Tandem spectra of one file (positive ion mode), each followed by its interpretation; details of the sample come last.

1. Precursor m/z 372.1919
(84.0809, 14) C5H10N+
(86.0965, 3)
(89.0601, 2)
(100.0756, 4)
(105.0697, 3)
(116.0706, 2)
(117.0910, 2)
(120.0809, 4) C8H10N+
(128.0706, 53) C6H10NO2+
(132.0808, 82) C9H10N+
(134.0966, 1)
(140.1435, 2)
(167.0817, 2)
(201.1386, 100) C13H17N2+ (loss of C7H9NO4)
(229.1337, 44) C14H17N2O+ (loss of C6H9NO3)
(239.2120, 2)
(257.1283, 59) C15H17N2O2+ (loss of C5H9NO2)
(275.1387, 27) C15H19N2O3+ (loss of C5H7NO)
(372.1913, 23) precursor
Result: Likely formula C20H25N3O4 ([M+H]+, ion C20H26N3O4+). Likely class: Carboxylic acids and derivatives. Elutes at 146 s.

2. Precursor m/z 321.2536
(84.0809, 53) C5H10N+
(86.0965, 1)
(112.0757, 1)
(136.1122, 2)
(144.1020, 20) C7H14NO2+ (loss of C12H19N)
(151.0390, 1)
(175.0868, 1)
(178.1591, 87) C12H20N+ (loss of C7H13NO2)
(186.1490, 1)
(277.1286, 1)
(303.0861, 1)
(321.2535, 100) precursor
Result: The ion is C19H33N2O2+. Likely class: Carboxylic acids and derivatives. Elutes at 137 s.

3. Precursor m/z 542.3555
(86.0966, 24) C5H12N+
(183.1493, 4) C10H19N2O+
(185.1649, 25) C10H21N2O+
(199.1081, 3)
(211.1441, 4)
(213.1396, 1)
(213.1598, 29) C11H21N2O2+
(217.1185, 100) C9H17N2O4+
(229.1543, 4) C11H21N2O3+
(312.1903, 3)
(326.2437, 3)
(330.2020, 15) C15H28N3O5+
(370.2343, 1)
Result: Likely formula C26H47N5O7 ([M+H]+, ion C26H48N5O7+). Likely class: Polypeptides. Elutes at 151 s.

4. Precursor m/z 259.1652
(83.0606, 3)
(84.0445, 27) C4H6NO+ (loss of C8H17NO3)
(86.0967, 2)
(88.1122, 67) C5H14N+ (loss of C7H9NO4)
(98.0601, 4) C5H8NO+ (loss of C7H15NO3)
(126.0550, 7) C6H8NO2+ (loss of C6H15NO2)
(129.0654, 2)
(130.0499, 68) C5H8NO3+ (loss of C7H15NO)
(136.1121, 2)
(137.1156, 3)
(153.1387, 20) C9H17N2+ (loss of C3H6O4)
(154.1227, 100) C9H16NO+ (loss of C3H7NO3)
(171.0777, 2)
(171.1493, 48) C9H19N2O+ (loss of C3H4O3)
(172.0605, 12) C7H10NO4+ (loss of C5H13N)
(199.1441, 31) C10H19N2O2+ (loss of C2H4O2)
(200.1281, 27) C10H18NO3+ (loss of C2H5NO)
(213.1598, 41) C11H21N2O2+ (loss of CH2O2)
(217.1549, 27) C10H21N2O3+ (loss of C2H2O)
(231.0770, 2)
(241.1549, 18) C12H21N2O3+ (loss of H2O)
(259.1655, 29) precursor
Result: Likely formula C12H22N2O4 ([M+H]+, ion C12H23N2O4+). Likely class: Carboxylic acids and derivatives. Elutes at 138 s.
Chance of each structure for C12H22N2O4 [M+H]+: CCCCCNC(=O)CCC(NC(C)=O)C(=O)O (in silico) 0.09; CC(=O)NC(CCC(=O)NCCC(C)C)C(=O)O (in silico) 0.04; something else 0.87

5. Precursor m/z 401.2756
(86.0966, 100) C5H12N+
(129.1021, 6) C6H13N2O+
(132.1019, 5) C6H14NO2+
(143.1180, 13) C7H15N2O+
(157.0973, 6) C7H13N2O2+
(159.0919, 2)
(170.0601, 5) C11H8NO+
(171.1128, 9) C8H15N2O2+
(185.1649, 81) C10H21N2O+
(189.1234, 16) C8H17N2O3+
(199.1806, 3)
(213.1599, 39) C11H21N2O2+ (loss of C8H16N2O3)
(215.1392, 6) C10H19N2O3+ (loss of C9H18N2O2)
(231.1703, 6) C11H23N2O3+ (loss of C8H14N2O2)
(245.1858, 2)
(270.1808, 9) C13H24N3O3+ (loss of C6H13NO2)
(284.1968, 2)
(288.1904, 5)
(298.1758, 3)
(360.0758, 2)
(384.1911, 2)
(401.2767, 5) precursor
Result: Likely formula C19H36N4O5 ([M+H]+, ion C19H37N4O5+). Likely class: Polypeptides. Elutes at 149 s.

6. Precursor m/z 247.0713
(130.0526, 1)
(130.0650, 1)
(146.0596, 1)
(158.0476, 13) C9H6N2O+•
(159.0918, 4) C10H11N2+ (loss of C2O4)
(173.0713, 2)
(186.0424, 3)
(188.0574, 1)
(188.0714, 4) C11H10NO2+ (loss of CHNO2)
(201.0659, 89) C11H9N2O2+ (loss of CH2O2)
(201.1028, 3)
(203.0813, 4) C11H11N2O2+ (loss of CO2)
(205.0972, 1)
(219.0766, 31) C11H11N2O3+ (loss of CO)
(229.0609, 58) C12H9N2O3+ (loss of H2O)
(247.0713, 100) precursor
Result: Likely formula C12H10N2O4 ([M+H]+, ion C12H11N2O4+). Elutes at 154 s.
Chance of each structure for C12H10N2O4 [M+H]+: Dipyrimicin A, COc1cc(C(=O)O)nc(-c2ccccn2)c1O 0.38; COc1cccc2c1OCc1nc(C(=O)O)cn1-2 0.05; COc1ccc2c(c1)-c1n[nH]c(C(=O)O)c1CO2 0.03; COC1=CC(=O)c2nc(C(=O)O)cc(C)c2C1=N (in silico) 0.03; something else 0.51

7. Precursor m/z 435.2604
(86.0966, 56) C5H12N+
(120.0808, 100) C8H10N+
(143.1181, 11) C7H15N2O+
(150.8306, 3)
(166.0861, 3)
(167.1542, 4)
(171.1127, 5) C8H15N2O2+
(185.1647, 52) C10H21N2O+
(189.1238, 3)
(191.1176, 12) C11H15N2O+
(195.0637, 2)
(213.1601, 25) C11H21N2O2+
(217.1548, 5) C10H21N2O3+
(219.1127, 14) C12H15N2O2+
(219.1492, 11) C13H19N2O+
(223.1082, 55) C11H15N2O3+
(225.1235, 10) C11H17N2O3+
(247.1435, 10) C14H19N2O2+ (loss of C8H16N2O3)
(265.1544, 5) C14H21N2O3+ (loss of C8H14N2O2)
(322.1739, 4)
(338.2047, 10)
(435.2598, 49) precursor
Result: Likely formula C22H34N4O5 ([M+H]+, ion C22H35N4O5+). Elutes at 152 s.

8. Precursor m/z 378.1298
(131.0601, 2)
(159.0553, 2)
(187.0502, 11) C10H7N2O2+ (loss of C7H13NO5)
(205.0610, 36) C10H9N2O3+ (loss of C7H11NO4)
(215.0453, 67) C11H7N2O3+ (loss of C6H13NO4)
(232.0719, 100) C11H10N3O3+ (loss of C6H10O4)
(233.0558, 73) C11H9N2O4+ (loss of C6H11NO3)
Result: Likely formula C17H19N3O7 ([M+H]+, ion C17H20N3O7+). Elutes at 140 s.
Chance of each structure for C17H19N3O7 [M+H]+: Cyanogriside F, CC1OC(Oc2cc(C=NO)nc(-c3ccccn3)c2O)C(O)C(O)C1O 0.12; something else 0.88

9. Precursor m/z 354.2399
(86.0966, 5) C5H12N+
(98.0966, 17) C6H12N+
(100.1122, 2)
(113.0710, 7) C5H9N2O+
(116.0707, 17) C5H10NO2+
(120.0811, 2)
(138.0220, 1)
(144.1019, 2)
(154.1591, 47) C10H20N+
(155.1178, 4)
(161.0744, 2)
(166.0860, 1)
(173.0923, 2)
(195.1492, 3)
(211.1806, 47) C12H23N2O+ (loss of C6H9NO3)
(213.1233, 2)
(239.1756, 41) C13H23N2O2+ (loss of C5H9NO2)
(241.1195, 8) C11H17N2O4+ (loss of C7H15N)
(241.1548, 100) C12H21N2O3+ (loss of C6H11NO)
(242.0693, 1)
(354.2398, 23) precursor
Result: Likely formula C18H31N3O4 ([M+H]+, ion C18H32N3O4+). Elutes at 137 s.

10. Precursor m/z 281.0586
(93.0699, 5) C7H9+ (loss of C5H4N2O4S)
(105.0447, 4) C6H5N2+ (loss of C6H8O4S)
(130.0498, 3)
(145.0396, 1)
(163.0499, 1)
(172.0631, 30) C10H8N2O+•
(200.0580, 25) C11H8N2O2+•
(215.0441, 1)
(217.0611, 6) C11H9N2O3+ (loss of CH4OS)
(218.0689, 3)
(219.0768, 2)
(229.0610, 4) C12H9N2O3+ (loss of H4OS)
(230.0686, 3)
(235.0535, 1)
(245.0380, 3)
(248.0249, 29) C11H8N2O3S+•
(249.0328, 25) C11H9N2O3S+ (loss of CH4O)
(263.0483, 100) C12H11N2O3S+ (loss of H2O)
(266.0353, 33) C11H10N2O4S+•
(281.0586, 71) precursor
Result: Likely formula C12H12N2O4S ([M+H]+, ion C12H13N2O4S+). Elutes at 144 s.

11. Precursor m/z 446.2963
(86.0965, 2)
(87.0442, 10) C4H7O2+
(89.0598, 100) C4H9O2+
(107.0701, 1)
(129.0910, 1)
(131.0702, 3)
(133.0859, 71) C6H13O3+
(147.1015, 2)
(175.0974, 2)
(177.1122, 25) C8H17O4+
(191.1281, 2)
(195.1230, 2)
(221.1382, 4) C10H21O5+
(235.1528, 2)
(239.1506, 2)
(279.1791, 2)
(281.1504, 1)
(283.1741, 3)
(300.0459, 2)
(429.2692, 14) C19H41O10+ (loss of NH3)
(446.2927, 1) precursor
Result: Likely formula C19H40O10 ([M+NH4]+, ion C19H44NO10+). Likely class: Organooxygen compounds. Elutes at 139 s.
Chance of each structure for C19H40O10 [M+NH4]+: CC(O)COCCOCCOCCOCCOCCOCCOCCOCCO 0.27; CC(CO)OCCOCCOCCOCCOCCOCCOCCOCCO (in silico) 0.09; nonaethylene glycol monomethyl ether, COCCOCCOCCOCCOCCOCCOCCOCCOCCO 0.07; OCCCOCCOCCOCCOCCOCCOCCOCCOCCO (in silico) 0.04; something else 0.53

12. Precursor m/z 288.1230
(86.0965, 2)
(91.0543, 2)
(118.0647, 3)
(143.1263, 2)
(174.1131, 2)
(183.0813, 3)
(201.0912, 11) C13H13O2+ (loss of C3H5NO2)
(211.0753, 3)
(225.0912, 8) C15H13O2+ (loss of CH5NO2)
(228.1022, 2)
(229.0862, 100) C14H13O3+ (loss of C2H5NO)
(235.1328, 2)
(243.1016, 3)
(253.0858, 3)
(253.1435, 2)
(270.1118, 5) C16H16NO3+ (loss of H2O)
(271.0952, 3)
(288.1227, 15) precursor
Result: The ion is C16H18NO4+. Elutes at 157 s.

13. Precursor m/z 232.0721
(104.0489, 1)
(131.0604, 7) C8H7N2+ (loss of C3H3NO3)
(159.0555, 12) C9H7N2O+ (loss of C2H3NO2)
(177.0660, 2)
(187.0502, 46) C10H7N2O2+ (loss of CH3NO)
(202.0601, 2)
(205.0609, 100) C10H9N2O3+ (loss of HCN)
(215.0452, 80) C11H7N2O3+ (loss of NH3)
(232.0727, 24) precursor
Result: The ion is C11H10N3O3+. Elutes at 140 s.

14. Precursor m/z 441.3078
(86.0966, 19) C5H12N+
(116.0707, 3)
(183.1493, 2)
(185.1649, 12) C10H21N2O+
(195.1131, 1)
(199.1805, 3)
(213.1598, 6) C11H21N2O2+
(215.1393, 26) C10H19N2O3+
(227.1760, 2)
(229.1548, 100) C11H21N2O3+
Result: Likely formula C22H40N4O5 ([M+H]+, ion C22H41N4O5+). Elutes at 152 s.

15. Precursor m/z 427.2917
(86.0965, 12) C5H12N+
(169.1333, 3)
(171.1496, 3)
(185.1649, 13) C10H21N2O+
(213.1600, 5) C11H21N2O2+
(215.1393, 100) C10H19N2O3+
(229.1548, 29) C11H21N2O3+ (loss of C10H18N2O2)
Result: Likely formula C21H38N4O5 ([M+H]+, ion C21H39N4O5+). Likely class: Polypeptides. Elutes at 137 s.
Chance of each structure for C21H38N4O5 [M+H]+: CC(C)CC(NC(=O)C(N)C(C)C)C(=O)N1CCCC1C(=O)NC(C(=O)O)C(C)C 0.30; CCC(C)C(NC(=O)C(N)C(C)C)C(=O)N1CCCC1C(=O)NC(C(=O)O)C(C)C (in silico) 0.06; CC(C)CC(N)C(=O)NC(C(=O)N1CCCC1C(=O)NC(C(=O)O)C(C)C)C(C)C (in silico) 0.03; CCC(C)C(N)C(=O)NC(C(=O)N1CCCC1C(=O)NC(C(=O)O)C(C)C)C(C)C (in silico) 0.03; something else 0.58

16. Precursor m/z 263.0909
(128.0342, 6)
(153.0699, 1)
(157.0650, 1)
(160.0521, 1)
(171.0804, 6) C12H11O+ (loss of C2H4O4)
(181.0648, 16) C13H9O+ (loss of CH6O4)
(185.0597, 12) C12H9O2+ (loss of C2H6O3)
(199.0753, 90) C13H11O2+ (loss of CH2O2 + H2O)
(203.0703, 1)
(209.0597, 4) C14H9O2+ (loss of 3 H2O)
(227.0704, 100) C14H11O3+ (loss of 2 H2O)
(245.0807, 20) C14H13O4+ (loss of H2O)
Result: The ion is C14H15O5+. May be an in-source fragment. Elutes at 147 s.

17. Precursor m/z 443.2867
(86.0965, 63) C5H12N+
(101.0710, 3)
(116.0706, 3)
(127.0866, 3)
(132.1017, 3)
(153.1022, 4)
(155.0815, 4) C7H11N2O2+
(171.1128, 35) C8H15N2O2+
(183.1492, 29) C10H19N2O+
(187.1441, 24) C9H19N2O2+
(197.1643, 4) C11H21N2O+
(199.1076, 28) C9H15N2O3+
(211.1442, 17) C11H19N2O2+
(215.1394, 8) C10H19N2O3+
(225.1602, 3)
(229.1548, 100) C11H21N2O3+
(245.1860, 15) C12H25N2O3+ (loss of C9H14N2O3)
(294.1801, 4)
(312.1909, 19) C15H26N3O4+ (loss of C6H13NO2)
(342.2394, 16) C17H32N3O4+ (loss of C4H7NO2)
(425.2754, 3)
(443.2861, 35) precursor
Result: Likely formula C21H38N4O6 ([M+H]+, ion C21H39N4O6+). Elutes at 148 s.

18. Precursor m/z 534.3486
(87.0442, 12) C4H7O2+
(89.0598, 100) C4H9O2+
(103.0751, 1)
(107.0701, 1)
(117.0911, 1)
(131.0704, 6) C6H11O3+
(133.0860, 76) C6H13O3+
(147.1017, 2)
(175.0970, 3)
(177.1122, 21) C8H17O4+
(191.1274, 1)
(221.1387, 5) C10H21O5+
(239.1495, 2)
(283.1747, 4) C12H27O7+
(323.2053, 1)
(327.2022, 2)
(367.2321, 1)
(447.3465, 2)
(517.3227, 7) C23H49O12+ (loss of NH3)
(534.3527, 2) precursor
Result: Likely formula C23H48O12 ([M+NH4]+, ion C23H52NO12+). Elutes at 150 s.
Chance of each structure for C23H48O12 [M+NH4]+: CC(O)COCCOCCOCCOCCOCCOCCOCCOCCOCCOCCO 0.30; COCCOCCOCCOCCOCCOCCOCCOCCOCCOCCOCCO 0.28; OCCCOCCOCCOCCOCCOCCOCCOCCOCCOCCOCCO 0.12; CC(CO)OCCOCCOCCOCCOCCOCCOCCOCCOCCOCCO (in silico) 0.03; something else 0.27

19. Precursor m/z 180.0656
(78.0466, 1)
(79.0545, 5) C6H7+ (loss of C3H3NO3)
(81.0701, 3)
(89.0386, 2)
(91.0543, 100) C7H7+ (loss of C2H3NO3)
(93.0699, 2)
(94.0651, 2)
(95.0492, 7) C6H7O+ (loss of C3H3NO2)
(106.0652, 7) C7H8N+ (loss of C2H2O3)
(108.0808, 2)
(116.0496, 13) C8H6N+ (loss of CH2O2 + H2O)
(117.0574, 7)
(118.0652, 25) C8H8N+ (loss of CH2O3)
(119.0492, 57) C8H7O+ (loss of CH3NO2)
(119.0727, 5)
(120.0445, 2)
(134.0601, 11) C8H8NO+ (loss of CH2O2)
(136.0757, 2)
(144.0445, 3)
(162.0550, 6) C9H8NO2+ (loss of H2O)
(163.0628, 3)
(180.0656, 14) precursor
Result: The ion is C9H10NO3+. Elutes at 157 s.

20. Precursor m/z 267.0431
(119.0604, 4) C7H7N2+ (loss of C4H4O4S)
(131.0605, 2)
(145.0394, 1)
(159.0554, 5) C9H7N2O+ (loss of C2H4O3S)
(160.0635, 1)
(161.0170, 1)
(163.0504, 2)
(175.0326, 1)
(177.0659, 2)
(178.0196, 1)
(187.0502, 4)
(203.0275, 1)
(204.0534, 1)
(205.0611, 4)
(215.0454, 3)
(216.0532, 7)
(221.0380, 2)
(231.0223, 5) C11H7N2O2S+ (loss of 2 H2O)
(249.0329, 100) C11H9N2O3S+ (loss of H2O)
(252.0198, 10) C10H8N2O4S+•
(267.0432, 32) precursor
Result: Likely formula C11H10N2O4S ([M+H]+, ion C11H11N2O4S+). Elutes at 141 s.
Chance of each structure for C11H10N2O4S [M+H]+: macrophilone E, O=C1C2=C(C(=O)c3c(CO)c[nH]c31)[S+]([O-])CCN2 0.32; 2-(dimethylamino)-5-isothiocyanatoterephthalic acid, CN(C)c1cc(C(=O)O)c(N=C=S)cc1C(=O)O 0.07; something else 0.61

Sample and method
Source: Amycolatopsis
Instrument: Q-Exactive
Preparation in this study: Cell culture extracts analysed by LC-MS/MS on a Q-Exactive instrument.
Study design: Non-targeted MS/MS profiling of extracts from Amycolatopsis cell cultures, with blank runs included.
Method: Q-Exactive LC-MS/MS
Material: cell culture extract
Data set: Amycolatopsis Extracts
Accession: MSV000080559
